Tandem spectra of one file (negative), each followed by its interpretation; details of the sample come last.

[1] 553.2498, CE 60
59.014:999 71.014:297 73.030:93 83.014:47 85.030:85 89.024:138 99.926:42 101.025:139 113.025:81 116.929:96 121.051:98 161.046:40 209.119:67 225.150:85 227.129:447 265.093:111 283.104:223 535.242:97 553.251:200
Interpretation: Ion formula C24H41O14-; adduct and structure open. Confidence 0.99. RT 356 s.
Fragment ions: 553.251 precursor; 283.104 C10H19O9-; 265.093 C10H17O8-; 227.129 C12H19O4-; 225.150 C13H21O3-; 209.119 C12H17O3-; 161.046 C6H9O5-; 121.051 C4H9O4-; 113.025 C5H5O3-; 101.025 C4H5O3-; 89.024 C3H5O3-; 85.030 C4H5O2-; 83.014 C4H3O2-; 73.030 C3H5O2-; 71.014 C3H3O2-; 59.014 C2H3O2-

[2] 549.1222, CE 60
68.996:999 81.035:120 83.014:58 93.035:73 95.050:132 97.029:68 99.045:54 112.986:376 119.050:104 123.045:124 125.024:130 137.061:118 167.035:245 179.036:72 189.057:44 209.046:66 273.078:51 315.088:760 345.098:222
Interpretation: Ion formula C23H24F3O12-; adduct and structure open. This ion alone may not settle the call. Confidence 0.98. RT 356 s.
Fragment ions: 345.098 C18H17O7-; 273.078 C12H14FO6-; 137.061 C8H9O2-; 125.024 C6H5O3-; 123.045 C7H7O2-; 119.050 C8H7O-; 112.986 C2F3O2-; 99.045 C5H7O2-; 97.029 C5H5O2-; 95.050 C6H7O-; 93.035 C6H5O-; 83.014 C4H3O2-; 81.035 C5H5O-; 68.996 CF3-

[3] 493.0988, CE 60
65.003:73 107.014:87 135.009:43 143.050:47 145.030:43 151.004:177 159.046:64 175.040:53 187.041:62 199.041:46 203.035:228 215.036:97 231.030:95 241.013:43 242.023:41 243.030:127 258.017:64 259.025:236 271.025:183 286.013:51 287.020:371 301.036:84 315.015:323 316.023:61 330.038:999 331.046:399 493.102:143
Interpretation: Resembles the [M-H]- spectrum of Myricetin-3-O-galactoside (O=c1c(OC2OC(CO)C(O)C(O)C2O)c(-c2cc(O)c(O)c(O)c2)oc2cc(O)cc(O)c12, m/z 479.0831); the precursor differs by +CH2. Likely C22H22O13, observed as [M-H]-. The link is tentative. RT 356 s.
Fragment ions: 493.102 precursor; 331.046 C16H11O8-; 330.038 C16H10O8-•; 301.036 C15H9O7-; 259.025 C13H7O6-; 243.030 C13H7O5-; 231.030 C12H7O5-; 215.036 C12H7O4-; 203.035 C11H7O4-; 199.041 C12H7O3-; 187.041 C11H7O3-; 175.040 C10H7O3-; 159.046 C10H7O2-; 143.050 C10H7O-; 65.003 C4HO-

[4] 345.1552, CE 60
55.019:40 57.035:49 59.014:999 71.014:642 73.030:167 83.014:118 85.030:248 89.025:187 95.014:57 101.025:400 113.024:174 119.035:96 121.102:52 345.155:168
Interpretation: C16H25O8-; most likely C16H26O8 as [M-H]-. No structure assigned. Confidence 0.99. RT 358 s.
Fragment ions: 345.155 precursor; 121.102 C9H13-; 119.035 C4H7O4-; 113.024 C5H5O3-; 101.025 C4H5O3-; 95.014 C5H3O2-; 89.025 C3H5O3-; 85.030 C4H5O2-; 83.014 C4H3O2-; 73.030 C3H5O2-; 71.014 C3H3O2-; 59.014 C2H3O2-; 57.035 C3H5O-; 55.019 C3H3O-

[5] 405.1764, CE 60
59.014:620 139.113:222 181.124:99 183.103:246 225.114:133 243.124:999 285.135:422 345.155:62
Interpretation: C18H29O10-; most likely C18H30O10 as [M-H]-. No structure assigned. Confidence 0.98. RT 359 s.
Fragment ions: 285.135 C14H21O6-; 243.124 C12H19O5-; 225.114 C12H17O4-; 183.103 C10H15O3-; 181.124 C11H17O2-; 139.113 C9H15O-; 59.014 C2H3O2-

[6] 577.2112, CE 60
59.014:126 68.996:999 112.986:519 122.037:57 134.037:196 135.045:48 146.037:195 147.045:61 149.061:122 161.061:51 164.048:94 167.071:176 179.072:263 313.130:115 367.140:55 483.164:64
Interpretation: Ion formula C23H38NaO15-; adduct and structure open. This ion alone may not settle the call. Confidence 0.95. RT 359 s.
Fragment ions: 313.130 C15H21O7-; 179.072 C10H11O3-; 167.071 C9H11O3-; 161.061 C10H9O2-; 149.061 C9H9O2-; 147.045 C9H7O2-; 146.037 C9H6O2-•; 135.045 C8H7O2-; 134.037 C8H6O2-•; 112.986 C2H2NaO4-; 68.996 CH2NaO2-; 59.014 C2H3O2-

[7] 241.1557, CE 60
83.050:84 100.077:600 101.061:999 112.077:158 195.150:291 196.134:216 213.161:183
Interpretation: Ion formula C12H21N2O3-; adduct and structure open. Confidence 0.97. RT 360 s.
Fragment ions: 213.161 C11H21N2O2- loss of CO; 196.134 C11H18NO2- loss of CH3NO; 195.150 C11H19N2O- loss of CH2O2; 112.077 C6H10NO-; 101.061 C5H9O2-; 100.077 C5H10NO-; 83.050 C5H7O-

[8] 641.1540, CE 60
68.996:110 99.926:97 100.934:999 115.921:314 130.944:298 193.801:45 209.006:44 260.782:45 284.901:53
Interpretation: No confident match or formula. RT 363 s.

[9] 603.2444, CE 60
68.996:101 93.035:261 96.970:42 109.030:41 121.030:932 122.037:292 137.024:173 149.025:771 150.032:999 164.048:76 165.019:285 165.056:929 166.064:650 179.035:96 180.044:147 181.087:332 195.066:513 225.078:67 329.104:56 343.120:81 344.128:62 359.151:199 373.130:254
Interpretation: C31H39O12-; most likely C31H40O12 as [M-H]-. No structure assigned. Class: Dibenzylbutane lignans. Confidence 0.97. RT 363 s.
Fragment ions: 373.130 C20H21O7-; 359.151 C20H23O6-; 343.120 C19H19O6-; 329.104 C18H17O6-; 225.078 C11H13O5-; 195.066 C10H11O4-; 181.087 C10H13O3-; 180.044 C9H8O4-•; 179.035 C9H7O4-; 166.064 C9H10O3-•; 165.056 C9H9O3-; 165.019 C8H5O4-; 150.032 C8H6O3-•; 149.025 C8H5O3-; 137.024 C7H5O3-; 122.037 C7H6O2-•; 121.030 C7H5O2-; 109.030 C6H5O2-; 93.035 C6H5O-
Candidates for C31H40O12 [M-H]-, with the chance of each: COc1cc(C(O)C(CO)Oc2ccc(C(O)C(CO)Oc3c(OC)cc(CCCO)cc3OC)cc2OC)ccc1O (18%); COc1cc(C(O)C(CO)Oc2c(OC)cc(C(O)C(CO)Oc3ccc(CCCO)cc3OC)cc2OC)ccc1O (in silico) (11%); other (71%)

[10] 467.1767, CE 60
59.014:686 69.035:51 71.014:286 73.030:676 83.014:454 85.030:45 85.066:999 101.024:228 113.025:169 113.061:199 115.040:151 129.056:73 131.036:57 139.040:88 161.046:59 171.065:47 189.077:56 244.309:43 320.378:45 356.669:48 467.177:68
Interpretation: Ion formula C19H31O13-; adduct and structure open. Confidence 0.98. RT 364 s.
Fragment ions: 467.177 precursor; 189.077 C8H13O5-; 161.046 C6H9O5-; 139.040 C7H7O3-; 131.036 C5H7O4-; 129.056 C6H9O3-; 115.040 C5H7O3-; 113.061 C6H9O2-; 113.025 C5H5O3-; 101.024 C4H5O3-; 85.066 C5H9O-; 85.030 C4H5O2-; 83.014 C4H3O2-; 73.030 C3H5O2-; 71.014 C3H3O2-; 69.035 C4H5O-; 59.014 C2H3O2-

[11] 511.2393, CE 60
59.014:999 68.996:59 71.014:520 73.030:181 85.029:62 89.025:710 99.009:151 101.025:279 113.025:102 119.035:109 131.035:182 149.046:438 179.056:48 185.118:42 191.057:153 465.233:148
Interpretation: Ion formula C22H39O13-; adduct and structure open. Confidence 1.00. RT 365 s.
Fragment ions: 465.233 C21H37O11- loss of CH2O2; 191.057 C7H11O6-; 185.118 C10H17O3-; 179.056 C6H11O6-; 149.046 C5H9O5-; 131.035 C5H7O4-; 119.035 C4H7O4-; 113.025 C5H5O3-; 101.025 C4H5O3-; 99.009 C4H3O3-; 89.025 C3H5O3-; 85.029 C4H5O2-; 73.030 C3H5O2-; 71.014 C3H3O2-; 59.014 C2H3O2-

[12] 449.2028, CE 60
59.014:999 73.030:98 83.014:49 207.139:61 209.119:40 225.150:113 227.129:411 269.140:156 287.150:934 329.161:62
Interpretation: C20H33O11-; most likely C20H34O11 as [M-H]-. No structure assigned. Confidence 0.98. RT 366 s.
Fragment ions: 329.161 C16H25O7-; 287.150 C14H23O6-; 269.140 C14H21O5-; 227.129 C12H19O4-; 225.150 C13H21O3-; 209.119 C12H17O3-; 207.139 C13H19O2-; 83.014 C4H3O2-; 73.030 C3H5O2-; 59.014 C2H3O2-

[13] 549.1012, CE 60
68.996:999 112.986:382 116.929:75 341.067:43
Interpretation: Ion formula C26H20F3O10-; adduct and structure open. This ion alone may not settle the call. Confidence 0.98. RT 366 s.
Fragment ions: 112.986 C2F3O2-; 68.996 CF3-

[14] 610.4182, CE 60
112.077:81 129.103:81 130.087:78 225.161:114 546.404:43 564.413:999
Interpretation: Best ion formula, uncertain: C31H56N5O7-. Confidence 0.80. RT 369 s.
Fragment ions: 564.413 C30H54N5O5- loss of CH2O2; 546.404 C30H52N5O4- loss of CH2O2 + H2O; 225.161 C12H21N2O2-; 130.087 C6H12NO2-; 129.103 C6H13N2O-; 112.077 C6H10NO-

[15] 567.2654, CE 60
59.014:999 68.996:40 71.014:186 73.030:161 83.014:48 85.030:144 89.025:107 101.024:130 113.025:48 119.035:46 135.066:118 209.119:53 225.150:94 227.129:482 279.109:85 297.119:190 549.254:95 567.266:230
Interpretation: Ion formula C25H43O14-; adduct and structure open. Confidence 1.00. RT 369 s.
Fragment ions: 567.266 precursor; 549.254 C25H41O13- loss of H2O; 297.119 C11H21O9-; 279.109 C11H19O8-; 227.129 C12H19O4-; 225.150 C13H21O3-; 209.119 C12H17O3-; 135.066 C5H11O4-; 119.035 C4H7O4-; 113.025 C5H5O3-; 101.024 C4H5O3-; 89.025 C3H5O3-; 85.030 C4H5O2-; 83.014 C4H3O2-; 73.030 C3H5O2-; 71.014 C3H3O2-; 59.014 C2H3O2-

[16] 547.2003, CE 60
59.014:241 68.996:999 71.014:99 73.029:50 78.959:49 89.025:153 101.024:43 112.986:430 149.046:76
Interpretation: Ion formula C22H34F3O12-; adduct and structure open. This ion alone may not settle the call. Confidence 0.96. RT 371 s.
Fragment ions: 149.046 C5H9O5-; 112.986 C2F3O2-; 101.024 C4H5O3-; 89.025 C3H5O3-; 73.029 C3H5O2-; 71.014 C3H3O2-; 68.996 CF3-; 59.014 C2H3O2-

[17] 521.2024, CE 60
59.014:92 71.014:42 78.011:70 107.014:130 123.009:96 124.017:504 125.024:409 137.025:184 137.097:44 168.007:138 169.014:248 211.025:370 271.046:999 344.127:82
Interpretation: C26H33O11-; most likely C26H34O11 as [M-H]-. No structure assigned. Class: Fatty Acyls. Confidence 0.94. RT 371 s.
Fragment ions: 271.046 C11H11O8-; 211.025 C9H7O6-; 169.014 C7H5O5-; 168.007 C7H4O5-•; 137.097 C9H13O-; 137.025 C7H5O3-; 125.024 C6H5O3-; 124.017 C6H4O3-•; 71.014 C3H3O2-; 59.014 C2H3O2-
Candidates for C26H34O11 [M-H]-, with the chance of each: CC1=CC(=O)CC(C)(C)C1C=CC(C)OC1OC(COC(=O)c2cc(O)c(O)c(O)c2)C(O)C(O)C1O (23%); other (77%)

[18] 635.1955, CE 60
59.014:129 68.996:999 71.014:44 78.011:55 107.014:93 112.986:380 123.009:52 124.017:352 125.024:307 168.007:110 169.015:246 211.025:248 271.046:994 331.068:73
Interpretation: Ion formula C28H34F3O13-; adduct and structure open. This ion alone may not settle the call. Confidence 0.96. RT 372 s.
Fragment ions: 211.025 C9H7O6-; 168.007 C7H4O5-•; 125.024 C6H5O3-; 124.017 C6H4O3-•; 112.986 C2F3O2-; 71.014 C3H3O2-; 68.996 CF3-; 59.014 C2H3O2-

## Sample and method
Organism or sample type: Quercus ilex
Acquired on: Thermo Q Exactive Orbitrap
Sample metadata: treatment: combined stress (P. cinnamomi inoculation plus drought); method: negative mode; material: leaf; time: day 12; chromatography: Reversed phase; ACQUITY UPLC BEH C18 (100 x 2.1mm,1.7um)
Project: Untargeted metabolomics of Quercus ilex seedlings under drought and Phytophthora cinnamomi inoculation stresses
